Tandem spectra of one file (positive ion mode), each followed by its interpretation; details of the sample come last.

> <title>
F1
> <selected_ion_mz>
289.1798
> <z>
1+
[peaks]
105.0702 | 14.2 [C8H9+]
107.0855 | 15.1 [C8H11+]
119.0856 | 16.7 [C9H11+]
133.1015 | 14.5 [C10H13+]
145.1011 | 18.1 [C11H13+]
157.1015 | 17.2 [C12H13+]
159.1170 | 24.2 [C12H15+]
171.1168 | 16.9 [C13H15+]
173.0965 | 18.6 [C12H13O+]
173.1326 | 15.7 [C13H17+]
185.1325 | 16.2 [C14H17+]
187.1120 | 25.6 [C13H15O+]
197.1326 | 14.4 [C15H17+ (C3H8O3 lost)]
211.1484 | 17.0 [C16H19+ (C2H6O3 lost)]
229.1232 | 21.3 [C15H17O2+ (C3H8O lost)]
229.1589 | 32.9 [C16H21O+ (C2H4O2 lost)]
231.1391 | 14.2 [C15H19O2+ (C3H6O lost)]
243.1380 | 23.3 [C16H19O2+ (C2H6O lost)]
243.1748 | 24.4 [C17H23O+ (CH2O2 lost)]
271.1341 | 22.3
271.1696 | 81.6 [C18H23O2+ (H2O lost)]
289.1802 | 100.0 [C18H25O3+ precursor]
Assignment: Ion formula C18H25O3+; adduct and structure open. Elutes at 456 s.

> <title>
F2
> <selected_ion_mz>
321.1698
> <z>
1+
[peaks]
107.0857 | 16.4 [C8H11+]
123.0804 | 16.7 [C8H11O+]
145.1014 | 15.4 [C11H13+]
159.1170 | 17.8 [C12H15+]
171.1171 | 15.5 [C13H15+]
173.1327 | 19.2 [C13H17+]
175.1119 | 15.9 [C12H15O+]
177.0911 | 37.6 [C11H13O2+]
187.1119 | 15.3 [C13H15O+]
191.1070 | 16.2 [C12H15O2+]
201.1275 | 15.9 [C14H17O+]
215.1435 | 16.1 [C15H19O+]
219.1383 | 29.6 [C14H19O2+]
243.1384 | 22.6 [C16H19O2+ (C2H6O3 lost)]
257.1541 | 22.2 [C17H21O2+ (CH2O2 + H2O lost)]
261.1486 | 22.7 [C16H21O3+ (C2H4O2 lost)]
275.1646 | 28.4 [C17H23O3+ (CH2O2 lost)]
285.1490 | 20.8 [C18H21O3+ (2 H2O lost)]
285.1852 | 15.5
303.1593 | 51.8 [C18H23O4+ (H2O lost)]
303.1955 | 27.3
321.1697 | 100.0 [C18H25O5+ precursor]
Assignment: C18H25O5+; most likely C18H24O5 as [M+H]+. No structure assigned. Elutes at 456 s.

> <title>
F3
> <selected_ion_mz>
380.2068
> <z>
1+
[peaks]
85.0650 | 7.1 [C5H9O+]
187.1119 | 6.7 [C13H15O+]
191.1072 | 7.3 [C12H15O2+]
239.1429 | 7.2 [C17H19O+]
257.1547 | 9.8 [C17H21O2+]
267.1384 | 8.7 [C18H19O2+]
271.1697 | 7.7 [C18H23O2+]
281.1534 | 7.6 [C19H21O2+ (CH9NO4 lost)]
285.1492 | 15.3 [C18H21O3+ (C2H9NO3 lost)]
299.1650 | 16.0 [C19H23O3+ (CH7NO3 lost)]
303.1592 | 15.4 [C18H23O4+ (C2H7NO2 lost)]
317.1750 | 23.4 [C19H25O4+ (CH5NO2 lost)]
327.1591 | 22.4 [C20H23O4+ (2 H2O + NH3 lost)]
327.1966 | 11.6
331.1548 | 9.7 [C19H23O5+ (CH7NO lost)]
335.1868 | 11.0 [C19H27O5+ (CH3NO lost)]
339.1577 | 17.4
345.1701 | 45.0 [C20H25O5+ (H2O + NH3 lost)]
345.2073 | 17.9
363.1438 | 7.1
363.1802 | 100.0 [C20H27O6+ (NH3 lost)]
380.2087 | 22.0 [C20H30NO6+ precursor]
Assignment: Ion formula C20H30NO6+; adduct and structure open. Elutes at 457 s.

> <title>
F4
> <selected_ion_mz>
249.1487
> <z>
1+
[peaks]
83.0494 | 7.1 [C5H7O+]
105.0701 | 7.8 [C8H9+]
107.0856 | 8.3 [C8H11+]
109.0651 | 7.5 [C7H9O+]
119.0857 | 47.2 [C9H11+]
121.1012 | 9.0 [C9H13+]
133.1013 | 11.8 [C10H13+]
145.1014 | 10.7 [C11H13+]
147.0807 | 9.8 [C10H11O+]
147.1169 | 8.6 [C11H15+]
157.1016 | 7.4 [C12H13+ (C3H8O3 lost)]
159.1167 | 7.3 [C12H15+ (C3H6O3 lost)]
161.0963 | 13.1 [C11H13O+ (C4H8O2 lost)]
161.1327 | 14.1 [C12H17+ (C3H4O3 lost)]
165.0912 | 28.6 [C10H13O2+ (C5H8O lost)]
175.1119 | 13.2 [C12H15O+ (C3H6O2 lost)]
175.1482 | 8.5 [C13H19+ (C2H2O3 lost)]
185.1327 | 21.4 [C14H17+ (CH2O2 + H2O lost)]
189.1274 | 15.3 [C13H17O+ (C2H4O2 lost)]
203.1434 | 53.4 [C14H19O+ (CH2O2 lost)]
231.1383 | 33.3 [C15H19O2+ (H2O lost)]
249.1485 | 100.0 [C15H21O3+ precursor]
Assignment: C15H21O3+; most likely C15H20O3 as [M+H]+. No structure assigned. Elutes at 457 s.

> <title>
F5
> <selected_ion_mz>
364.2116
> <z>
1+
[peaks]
107.0861 | 7.2 [C8H11+]
133.1017 | 7.0 [C10H13+]
156.1023 | 17.8 [C8H14NO2+]
157.1048 | 14.8
171.1178 | 7.0 [C13H15+]
203.1077 | 6.9 [C13H15O2+]
227.1438 | 7.8 [C16H19O+]
237.1643 | 7.8 [C18H21+]
241.1595 | 6.7 [C17H21O+]
255.1747 | 11.2 [C18H23O+]
265.1598 | 6.6 [C19H21O+ (CH9NO4 lost)]
269.1554 | 9.0
283.1693 | 26.9 [C19H23O2+ (CH7NO3 lost)]
287.1655 | 9.8 [C18H23O3+ (C2H7NO2 lost)]
301.1450 | 7.4 [C18H21O4+ (C2H9NO lost)]
301.1813 | 35.1 [C19H25O3+ (CH5NO2 lost)]
311.1656 | 23.7 [C20H23O3+ (2 H2O + NH3 lost)]
323.0326 | 13.2
329.1394 | 8.1
329.1748 | 53.8 [C20H25O4+ (H2O + NH3 lost)]
347.1486 | 16.7
347.1856 | 100.0 [C20H27O5+ (NH3 lost)]
Assignment: Ion formula C20H30NO5+; adduct and structure open. Elutes at 457 s.

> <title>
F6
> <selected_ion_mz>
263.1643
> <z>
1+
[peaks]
119.0856 | 10.7 [C9H11+]
133.1013 | 10.7 [C10H13+]
135.0804 | 5.7 [C9H11O+]
143.0856 | 5.5 [C11H11+]
145.1013 | 6.0 [C11H13+]
147.0805 | 11.6 [C10H11O+]
157.1012 | 8.7 [C12H13+]
159.1172 | 8.9 [C12H15+]
161.0964 | 13.6 [C11H13O+]
175.1120 | 5.6 [C12H15O+ (C4H8O2 lost)]
185.1322 | 5.6 [C14H17+ (C2H6O3 lost)]
189.0912 | 8.8 [C12H13O2+ (C4H10O lost)]
199.1486 | 6.4 [C15H19+ (CH2O2 + H2O lost)]
203.1068 | 6.3 [C13H15O2+ (C3H8O lost)]
203.1432 | 13.1 [C14H19O+ (C2H4O2 lost)]
207.1015 | 7.9 [C12H15O3+ (C4H8 lost)]
217.1232 | 7.2 [C14H17O2+ (C2H6O lost)]
217.1590 | 8.0 [C15H21O+ (CH2O2 lost)]
218.0970 | 6.3
236.1074 | 14.3
245.1539 | 26.7 [C16H21O2+ (H2O lost)]
263.1640 | 100.0 [C16H23O3+ precursor]
Assignment: Ion formula C16H23O3+; adduct and structure open. Elutes at 458 s.

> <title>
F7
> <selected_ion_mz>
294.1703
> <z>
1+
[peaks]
119.0857 | 7.7 [C9H11+]
121.1015 | 6.5 [C9H13+]
133.1013 | 6.9 [C10H13+]
145.1014 | 10.2 [C11H13+]
159.1172 | 9.6 [C12H15+]
161.1325 | 8.8 [C12H17+]
171.1166 | 9.7 [C13H15+]
185.1330 | 14.9 [C14H17+]
187.1483 | 25.3 [C14H19+]
213.1274 | 21.0 [C15H17O+ (CH7NO3 lost)]
215.1438 | 6.4 [C15H19O+ (CH5NO3 lost)]
217.1227 | 9.0 [C14H17O2+ (C2H7NO2 lost)]
231.1383 | 74.8 [C15H19O2+ (CH5NO2 lost)]
233.1539 | 6.4 [C15H21O2+ (CH3NO2 lost)]
241.1222 | 12.1 [C16H17O2+ (2 H2O + NH3 lost)]
249.1492 | 6.3 [C15H21O3+ (CH3NO lost)]
249.2053 | 18.2
259.1334 | 47.0 [C16H19O3+ (H2O + NH3 lost)]
276.1664 | 11.8
276.1980 | 9.3
277.1438 | 100.0 [C16H21O4+ (NH3 lost)]
294.1720 | 37.5 [C16H24NO4+ precursor]
Assignment: C16H24NO4+; most likely C16H20O4 as [M+NH4]+. No structure assigned. Elutes at 459 s.

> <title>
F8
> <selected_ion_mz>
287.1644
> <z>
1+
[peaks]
95.0859 | 8.7 [C7H11+]
107.0856 | 11.2 [C8H11+]
119.0857 | 9.5 [C9H11+]
135.0806 | 9.7 [C9H11O+]
143.0858 | 8.8 [C11H11+]
145.1014 | 9.6 [C11H13+]
157.1014 | 14.8 [C12H13+]
159.1170 | 11.3 [C12H15+]
171.1171 | 12.8 [C13H15+]
185.0960 | 10.2 [C13H13O+]
185.1327 | 9.0 [C14H17+]
187.1119 | 11.2 [C13H15O+]
199.1481 | 9.1 [C15H19+ (C3H4O3 lost)]
209.1328 | 10.4 [C16H17+ (C2H6O3 lost)]
223.1485 | 10.7 [C17H19+ (CH2O2 + H2O lost)]
227.1433 | 27.2 [C16H19O+ (C2H4O2 lost)]
229.1227 | 9.9 [C15H17O2+ (C3H6O lost)]
241.1591 | 25.4 [C17H21O+ (CH2O2 lost)]
245.1533 | 15.2 [C16H21O2+ (C2H2O lost)]
251.1434 | 9.5 [C18H19O+ (2 H2O lost)]
269.1547 | 43.6 [C18H21O2+ (H2O lost)]
287.1646 | 100.0 [C18H23O3+ precursor]
Assignment: Ion formula C18H23O3+; adduct and structure open. Elutes at 463 s.

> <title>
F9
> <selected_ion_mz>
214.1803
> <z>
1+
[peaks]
79.0545 | 6.8 [C6H7+]
81.0701 | 45.7 [C6H9+]
91.0543 | 11.8 [C7H7+]
93.0700 | 6.3 [C7H9+]
95.0857 | 26.9 [C7H11+]
97.0652 | 4.3 [C6H9O+]
99.0805 | 4.4 [C6H11O+]
105.0701 | 15.7 [C8H9+]
107.0857 | 6.6 [C8H11+]
119.0857 | 17.9 [C9H11+ (C3H13NO2 lost)]
121.1013 | 11.1 [C9H13+ (C3H11NO2 lost)]
123.1171 | 9.8 [C9H15+ (C3H9NO2 lost)]
141.0009 | 3.8
147.1169 | 32.0 [C11H15+ (CH9NO2 lost)]
151.1484 | 4.0 [C11H19+ (CH5NO2 lost)]
161.1327 | 4.3 [C12H17+ (2 H2O + NH3 lost)]
164.1432 | 8.3 [C11H18N+ (CH6O2 lost)]
165.1276 | 15.3 [C11H17O+ (CH7NO lost)]
179.1435 | 4.5 [C12H19O+ (H2O + NH3 lost)]
182.1540 | 22.8 [C11H20NO+ (CH4O lost)]
197.1539 | 12.7 [C12H21O2+ (NH3 lost)]
214.1804 | 100.0 [C12H24NO2+ precursor]
Assignment: Ion formula C12H24NO2+; adduct and structure open. Elutes at 463 s.

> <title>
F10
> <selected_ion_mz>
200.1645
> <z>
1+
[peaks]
81.0701 | 96.8 [C6H9+]
85.0650 | 48.4 [C5H9O+]
88.9686 | 7.6
91.0543 | 9.4 [C7H7+]
95.0856 | 100.0 [C7H11+]
97.0649 | 8.7 [C6H9O+]
99.0805 | 8.5 [C6H11O+]
105.0700 | 13.1 [C8H9+ (C3H13NO2 lost)]
116.1434 | 32.4 [C7H18N+ (C4H4O2 lost)]
119.0856 | 15.0 [C9H11+ (C2H11NO2 lost)]
121.1012 | 13.4 [C9H13+ (C2H9NO2 lost)]
123.1169 | 15.9 [C9H15+ (C2H7NO2 lost)]
128.9508 | 30.6
135.9456 | 10.9
137.1326 | 8.1 [C10H17+ (CH5NO2 lost)]
146.9615 | 27.6
147.1169 | 55.0 [C11H15+ (2 H2O + NH3 lost)]
153.9561 | 7.7
158.9615 | 10.5
165.1276 | 38.3 [C11H17O+ (H2O + NH3 lost)]
183.1382 | 17.8 [C11H19O2+ (NH3 lost)]
200.1653 | 8.1 [C11H22NO2+ precursor]
Assignment: Ion formula C11H22NO2+; adduct and structure open. Elutes at 464 s.

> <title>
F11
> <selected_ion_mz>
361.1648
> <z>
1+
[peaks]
157.1015 | 18.5 [C12H13+]
171.1169 | 16.6 [C13H15+]
185.1324 | 32.2 [C14H17+]
195.1169 | 17.3 [C15H15+]
197.1335 | 11.6 [C15H17+]
199.1111 | 12.6 [C14H15O+]
199.1488 | 12.0 [C15H19+]
209.1329 | 20.6 [C16H17+]
213.1273 | 18.8 [C15H17O+]
227.1434 | 31.0 [C16H19O+]
245.1534 | 16.5 [C16H21O2+]
255.1384 | 30.6 [C17H19O2+]
273.1491 | 44.0 [C17H21O3+ (C3H4O3 lost)]
283.1698 | 12.2 [C19H23O2+ (CH2O4 lost)]
297.1852 | 15.3
315.1590 | 18.2 [C19H23O4+ (CH2O2 lost)]
315.1959 | 12.4
325.1805 | 17.6
333.1689 | 12.2 [C19H25O5+ (CO lost)]
343.1534 | 16.3 [C20H23O5+ (H2O lost)]
343.1910 | 29.3
361.1632 | 100.0 [C20H25O6+ precursor]
Assignment: Ion formula C20H25O6+; adduct and structure open. Elutes at 466 s.

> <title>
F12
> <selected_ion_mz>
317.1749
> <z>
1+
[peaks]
131.0859 | 8.9 [C10H11+]
145.1013 | 13.4 [C11H13+]
155.0856 | 16.1 [C12H11+]
157.1015 | 17.5 [C12H13+]
159.1168 | 9.5 [C12H15+]
171.1167 | 11.5 [C13H15+]
173.0961 | 11.1 [C12H13O+]
175.1117 | 9.7 [C12H15O+]
183.1171 | 9.9 [C14H15+]
197.1326 | 21.2 [C15H17+]
211.1483 | 12.4 [C16H19+]
215.1430 | 22.1 [C15H19O+]
219.1018 | 23.8 [C13H15O3+ (C6H10O lost)]
239.1433 | 13.0 [C17H19O+ (C2H6O3 lost)]
253.1591 | 13.6 [C18H21O+ (CH2O2 + H2O lost)]
257.1541 | 16.4 [C17H21O2+ (C2H4O2 lost)]
267.1388 | 14.2 [C18H19O2+ (CH6O2 lost)]
271.1696 | 24.1 [C18H23O2+ (CH2O2 lost)]
281.1540 | 11.9 [C19H21O2+ (2 H2O lost)]
285.1489 | 13.4 [C18H21O3+ (CH4O lost)]
299.1645 | 35.5 [C19H23O3+ (H2O lost)]
317.1748 | 100.0 [C19H25O4+ precursor]
Assignment: Ion formula C19H25O4+; adduct and structure open. Elutes at 467 s.

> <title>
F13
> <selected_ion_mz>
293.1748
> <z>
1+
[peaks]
105.0699 | 17.8 [C8H9+]
107.0857 | 24.2 [C8H11+]
109.1013 | 18.8 [C8H13+]
119.0857 | 23.5 [C9H11+]
121.1014 | 25.4 [C9H13+]
133.1012 | 27.6 [C10H13+]
137.0963 | 24.6 [C9H13O+]
145.1013 | 19.7 [C11H13+]
147.1169 | 22.9 [C11H15+]
159.1171 | 26.4 [C12H15+]
161.0962 | 61.8 [C11H13O+]
173.1327 | 25.4 [C13H17+]
175.1122 | 20.7 [C12H15O+]
179.1070 | 36.8 [C11H15O2+]
187.1480 | 20.1 [C14H19+]
215.1437 | 20.8 [C15H19O+ (C2H6O3 lost)]
229.1589 | 26.7 [C16H21O+ (CH2O2 + H2O lost)]
233.1535 | 23.4 [C15H21O2+ (C2H4O2 lost)]
247.1692 | 36.1 [C16H23O2+ (CH2O2 lost)]
257.1538 | 31.7 [C17H21O2+ (2 H2O lost)]
275.1642 | 67.5 [C17H23O3+ (H2O lost)]
293.1751 | 100.0 [C17H25O4+ precursor]
Assignment: Ion formula C17H25O4+; adduct and structure open. Elutes at 468 s.

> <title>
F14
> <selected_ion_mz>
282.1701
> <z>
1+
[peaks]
111.0442 | 3.1
119.0856 | 5.2 [C9H11+]
121.1011 | 3.1
159.0808 | 5.1
159.1168 | 5.5 [C12H15+]
161.0965 | 3.9
173.1326 | 6.3 [C13H17+]
179.0703 | 3.4
185.1326 | 4.6 [C14H17+ (CH7NO4 lost)]
201.1273 | 12.7 [C14H17O+ (CH7NO3 lost)]
203.1433 | 20.1 [C14H19O+ (CH5NO3 lost)]
219.1383 | 15.5 [C14H19O2+ (CH5NO2 lost)]
229.1227 | 14.3 [C15H17O2+ (2 H2O + NH3 lost)]
247.1331 | 20.3 [C15H19O3+ (H2O + NH3 lost)]
265.1438 | 100.0 [C15H21O4+ (NH3 lost)]
282.1732 | 10.2 [C15H24NO4+ precursor]
Assignment: C15H24NO4+; most likely C15H20O4 as [M+NH4]+. No structure assigned. Likely class: Prenol lipids. Elutes at 469 s.

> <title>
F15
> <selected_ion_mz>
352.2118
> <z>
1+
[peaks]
133.1009 | 11.9 [C10H13+]
159.1171 | 10.5 [C12H15+]
171.1174 | 10.0 [C13H15+]
173.1330 | 10.5 [C13H17+]
187.1119 | 10.0 [C13H15O+]
233.1176 | 10.1 [C14H17O3+]
243.1379 | 9.9 [C16H19O2+]
243.1744 | 11.1 [C17H23O+]
271.1695 | 25.0 [C18H23O2+ (CH7NO3 lost)]
273.1860 | 11.5 [C18H25O2+ (CH5NO3 lost)]
275.1650 | 10.8 [C17H23O3+ (C2H7NO2 lost)]
289.1436 | 16.4 [C17H21O4+ (C2H9NO lost)]
289.1801 | 30.0 [C18H25O3+ (CH5NO2 lost)]
299.1644 | 24.5 [C19H23O3+ (2 H2O + NH3 lost)]
299.2007 | 10.0
307.1911 | 10.3 [C18H27O4+ (CH3NO lost)]
311.1624 | 10.1
317.1384 | 15.1
317.1750 | 68.5 [C19H25O4+ (H2O + NH3 lost)]
317.2117 | 15.7
335.1487 | 41.8
335.1859 | 100.0 [C19H27O5+ (NH3 lost)]
Assignment: C19H30NO5+; most likely C19H26O5 as [M+NH4]+. No structure assigned. Elutes at 471 s.

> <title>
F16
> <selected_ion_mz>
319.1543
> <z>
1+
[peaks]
107.0857 | 32.7 [C8H11+]
119.0857 | 28.8 [C9H11+]
133.1012 | 23.3 [C10H13+]
145.1015 | 26.8 [C11H13+]
157.1013 | 30.2 [C12H13+]
159.1172 | 32.0 [C12H15+]
171.1172 | 36.5 [C13H15+]
185.1327 | 36.6 [C14H17+]
189.0549 | 58.1 [C11H9O3+]
213.1632 | 23.8 [C16H21+]
223.1487 | 28.0 [C17H19+ (CH4O5 lost)]
231.1020 | 46.4 [C14H15O3+ (C4H8O2 lost)]
241.1591 | 22.8 [C17H21O+ (CH2O4 lost)]
255.1389 | 21.8 [C17H19O2+ (CH2O2 + H2O lost)]
255.1748 | 36.1
259.1695 | 22.6
273.1490 | 99.3 [C17H21O3+ (CH2O2 lost)]
273.1848 | 31.1
283.1700 | 40.3
301.1440 | 85.7 [C18H21O4+ (H2O lost)]
301.1803 | 73.5
319.1541 | 100.0 [C18H23O5+ precursor]
Assignment: Ion formula C18H23O5+; adduct and structure open. Elutes at 474 s.

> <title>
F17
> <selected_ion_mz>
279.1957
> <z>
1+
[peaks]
121.1013 | 13.2 [C9H13+]
135.1170 | 9.4 [C10H15+]
159.1170 | 17.6 [C12H15+]
161.0962 | 8.7 [C11H13O+]
163.1120 | 14.0 [C11H15O+]
173.1327 | 13.1 [C13H17+]
175.1483 | 39.0 [C13H19+]
185.1326 | 18.2 [C14H17+ (C3H10O3 lost)]
187.1481 | 8.8 [C14H19+ (C3H8O3 lost)]
191.1793 | 8.5 [C14H23+ (C3H4O3 lost)]
201.1639 | 9.8 [C15H21+ (C2H6O3 lost)]
203.1433 | 11.8 [C14H19O+ (C3H8O2 lost)]
205.1223 | 9.7 [C13H17O2+ (C4H10O lost)]
215.1795 | 14.8 [C16H23+ (CH2O2 + H2O lost)]
219.0573 | 33.3
219.1745 | 12.5 [C15H23O+ (C2H4O2 lost)]
233.1543 | 12.9 [C15H21O2+ (C2H6O lost)]
233.1900 | 8.4 [C16H25O+ (CH2O2 lost)]
243.1746 | 17.2 [C17H23O+ (2 H2O lost)]
261.1488 | 13.4
261.1850 | 43.8 [C17H25O2+ (H2O lost)]
279.1949 | 100.0 [C17H27O3+ precursor]
Assignment: Ion formula C17H27O3+; adduct and structure open. Elutes at 475 s.

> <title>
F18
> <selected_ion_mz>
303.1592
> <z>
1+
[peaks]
119.0857 | 9.1 [C9H11+]
121.1014 | 8.7 [C9H13+]
133.0648 | 7.7 [C9H9O+]
133.1013 | 8.0 [C10H13+]
157.1013 | 9.4 [C12H13+]
159.1171 | 8.1 [C12H15+]
171.1169 | 8.5 [C13H15+]
173.0964 | 7.0 [C12H13O+]
183.1170 | 7.4 [C14H15+]
197.1328 | 10.0 [C15H17+]
199.1123 | 6.7 [C14H15O+]
201.0913 | 10.2 [C13H13O2+]
203.1068 | 10.5 [C13H15O2+]
215.1432 | 7.3 [C15H19O+ (C3H4O3 lost)]
239.1434 | 7.8 [C17H19O+ (CH2O2 + H2O lost)]
241.1591 | 13.7 [C17H21O+ (CH2O3 lost)]
243.1382 | 16.7 [C16H19O2+ (C2H4O2 lost)]
257.1539 | 21.8 [C17H21O2+ (CH2O2 lost)]
267.1383 | 9.2 [C18H19O2+ (2 H2O lost)]
285.1490 | 32.6 [C18H21O3+ (H2O lost)]
285.1851 | 16.3
303.1592 | 100.0 [C18H23O4+ precursor]
Assignment: Ion formula C18H23O4+; adduct and structure open. Elutes at 476 s.

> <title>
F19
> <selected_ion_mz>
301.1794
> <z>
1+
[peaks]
93.0701 | 4.4 [C7H9+]
107.0855 | 5.6 [C8H11+]
119.0855 | 4.5 [C9H11+]
131.0855 | 5.4 [C10H11+]
133.1013 | 4.3 [C10H13+]
135.0808 | 5.0 [C9H11O+]
145.1012 | 4.4 [C11H13+]
147.0806 | 4.8 [C10H11O+]
149.0964 | 5.5 [C10H13O+]
157.1011 | 4.9 [C12H13+]
171.1170 | 4.8 [C13H15+]
195.1169 | 6.0 [C15H15+]
197.1328 | 11.1 [C15H17+]
199.1117 | 4.2 [C14H15O+]
215.1438 | 6.3 [C15H19O+ (C4H6O2 lost)]
223.1490 | 7.7 [C17H19+ (C2H6O3 lost)]
233.1540 | 12.0 [C15H21O2+ (C4H4O lost)]
241.1592 | 6.8 [C17H21O+ (C2H4O2 lost)]
251.1646 | 7.6 [C15H23O3+ (C4H2 lost)]
255.1750 | 6.8 [C18H23O+ (CH2O2 lost)]
283.1695 | 14.5 [C19H23O2+ (H2O lost)]
301.1786 | 100.0 [C19H25O3+ precursor]
Assignment: Ion formula C19H25O3+; adduct and structure open. Elutes at 477 s.

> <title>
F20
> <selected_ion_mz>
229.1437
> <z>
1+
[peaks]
81.0701 | 4.6 [C6H9+]
91.0543 | 16.9 [C7H7+]
93.0700 | 4.8 [C7H9+]
105.0699 | 8.8 [C8H9+]
107.0856 | 9.0 [C8H11+]
109.1013 | 17.6 [C8H13+]
119.0856 | 5.0 [C9H11+]
123.1168 | 3.9
133.1013 | 96.2 [C10H13+ (C2H8O4 lost)]
143.0856 | 6.2 [C11H11+ (CH10O4 lost)]
151.1119 | 48.5 [C10H15O+ (C2H6O3 lost)]
161.0962 | 26.2 [C11H13O+ (CH8O3 lost)]
179.1068 | 25.3 [C11H15O2+ (CH6O2 lost)]
197.1172 | 8.9 [C11H17O3+ (CH4O lost)]
215.1281 | 100.0 [C11H19O4+ (CH2 lost)]
Assignment: C12H21O4+; most likely C12H20O4 as [M+H]+. No structure assigned. Elutes at 478 s.

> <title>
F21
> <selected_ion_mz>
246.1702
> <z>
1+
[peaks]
91.0543 | 4.0
109.1014 | 5.6 [C8H13+]
133.1013 | 34.2 [C10H13+]
151.1120 | 21.5 [C10H15O+ (C2H9NO3 lost)]
161.0963 | 8.4 [C11H13O+ (CH11NO3 lost)]
179.1069 | 13.0 [C11H15O2+ (CH9NO2 lost)]
197.1173 | 8.1 [C11H17O3+ (CH7NO lost)]
211.1330 | 4.1 [C12H19O3+ (H2O + NH3 lost)]
215.1282 | 100.0 [C11H19O4+ (CH5N lost)]
229.1437 | 12.3 [C12H21O4+ (NH3 lost)]
Assignment: Ion formula C12H24NO4+; adduct and structure open. Elutes at 479 s.

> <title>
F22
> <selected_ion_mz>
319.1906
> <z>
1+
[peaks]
107.0857 | 19.2 [C8H11+]
119.0857 | 17.2 [C9H11+]
133.1012 | 19.9 [C10H13+]
145.1013 | 17.1 [C11H13+]
157.1014 | 23.1 [C12H13+]
159.1172 | 22.7 [C12H15+]
171.1170 | 27.6 [C13H15+]
185.1332 | 26.1 [C14H17+]
197.1326 | 16.9
199.1479 | 17.7
213.1279 | 18.7 [C15H17O+]
213.1639 | 18.0
217.1229 | 17.7 [C14H17O2+]
241.1588 | 19.8 [C17H21O+ (C2H6O3 lost)]
255.1752 | 24.3 [C18H23O+ (CH2O2 + H2O lost)]
259.1699 | 19.6 [C17H23O2+ (C2H4O2 lost)]
273.1488 | 22.8 [C17H21O3+ (C2H6O lost)]
273.1852 | 31.5 [C18H25O2+ (CH2O2 lost)]
283.1698 | 35.9 [C19H23O2+ (2 H2O lost)]
301.1436 | 29.5
301.1802 | 71.6 [C19H25O3+ (H2O lost)]
319.1908 | 100.0 [C19H27O4+ precursor]
Assignment: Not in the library, but it fragments like parthenolide (C=C1C(=O)OC2C1CCC(C)=CCCC1(C)OC21) offset by +70.0419 = +C4H6O. Formula C19H26O4, [M+H]+. Treat the relationship as a lead only. Elutes at 480 s.

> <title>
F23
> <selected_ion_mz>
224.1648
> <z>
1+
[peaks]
113.9638 | 6.2
131.9744 | 2.5
136.0757 | 2.4
141.9587 | 4.1
150.0915 | 2.6
152.1073 | 4.8 [C9H14NO+ (C4H8O lost)]
155.9747 | 2.9
159.9695 | 6.0
163.0995 | 4.1
164.1072 | 24.6 [C10H14NO+ (C3H8O lost)]
178.1230 | 5.1 [C11H16NO+ (C2H6O lost)]
206.1543 | 69.6 [C13H20NO+ (H2O lost)]
224.1649 | 100.0 [C13H22NO2+ precursor]
Assignment: C13H22NO2+; most likely C13H21NO2 as [M+H]+. No structure assigned. Elutes at 483 s.

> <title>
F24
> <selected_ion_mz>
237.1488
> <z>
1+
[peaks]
81.0701 | 13.9 [C6H9+]
95.0857 | 11.4 [C7H11+]
97.0649 | 17.3 [C6H9O+]
107.0858 | 12.3 [C8H11+]
109.0649 | 15.3 [C7H9O+]
111.0805 | 12.0 [C7H11O+]
121.0650 | 17.5 [C8H9O+]
121.1013 | 13.0 [C9H13+]
127.0755 | 17.0 [C7H11O2+]
133.1012 | 10.4 [C10H13+]
139.0755 | 100.0 [C8H11O2+ (C6H10O lost)]
149.0963 | 14.1 [C10H13O+ (C4H8O2 lost)]
159.1171 | 12.9 [C12H15+ (C2H6O3 lost)]
163.0756 | 10.5 [C10H11O2+ (C4H10O lost)]
163.1119 | 29.5 [C11H15O+ (C3H6O2 lost)]
173.1328 | 12.2 [C13H17+ (CH2O2 + H2O lost)]
177.1277 | 18.2 [C12H17O+ (C2H4O2 lost)]
179.1069 | 12.2 [C11H15O2+ (C3H6O lost)]
185.0814 | 14.6
191.1431 | 16.6 [C13H19O+ (CH2O2 lost)]
219.1384 | 35.2 [C14H19O2+ (H2O lost)]
237.1487 | 70.8 [C14H21O3+ precursor]
Assignment: Ion formula C14H21O3+; adduct and structure open. Elutes at 483 s.

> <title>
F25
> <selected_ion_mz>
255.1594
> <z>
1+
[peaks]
81.0702 | 13.8 [C6H9+]
83.0493 | 14.9 [C5H7O+]
93.0700 | 16.3 [C7H9+]
95.0857 | 14.3 [C7H11+]
97.0649 | 53.7 [C6H9O+]
105.0702 | 10.6 [C8H9+]
107.0856 | 11.2 [C8H11+]
109.0650 | 12.9 [C7H9O+]
111.0805 | 14.1 [C7H11O+]
121.0649 | 19.7 [C8H9O+]
121.1014 | 12.0 [C9H13+]
123.0806 | 18.6 [C8H11O+]
127.0755 | 13.9 [C7H11O2+]
139.0755 | 100.0 [C8H11O2+]
145.1011 | 11.3 [C11H13+]
149.0964 | 13.9 [C10H13O+]
163.1120 | 29.6 [C11H15O+ (C3H8O3 lost)]
167.1069 | 22.4 [C10H15O2+ (C4H8O2 lost)]
179.1070 | 11.0 [C11H15O2+ (C3H8O2 lost)]
185.0812 | 26.3 [C9H13O4+ (C5H10 lost)]
219.1385 | 21.1 [C14H19O2+ (2 H2O lost)]
237.1484 | 39.8 [C14H21O3+ (H2O lost)]
Assignment: Ion formula C14H23O4+; adduct and structure open. Elutes at 483 s.

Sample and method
Source given for the study: environmental samples
Acquired on: Q Exactive
This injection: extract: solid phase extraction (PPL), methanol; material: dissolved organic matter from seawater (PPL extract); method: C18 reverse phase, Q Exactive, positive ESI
Project: Lab ETNP 2017 and 2018
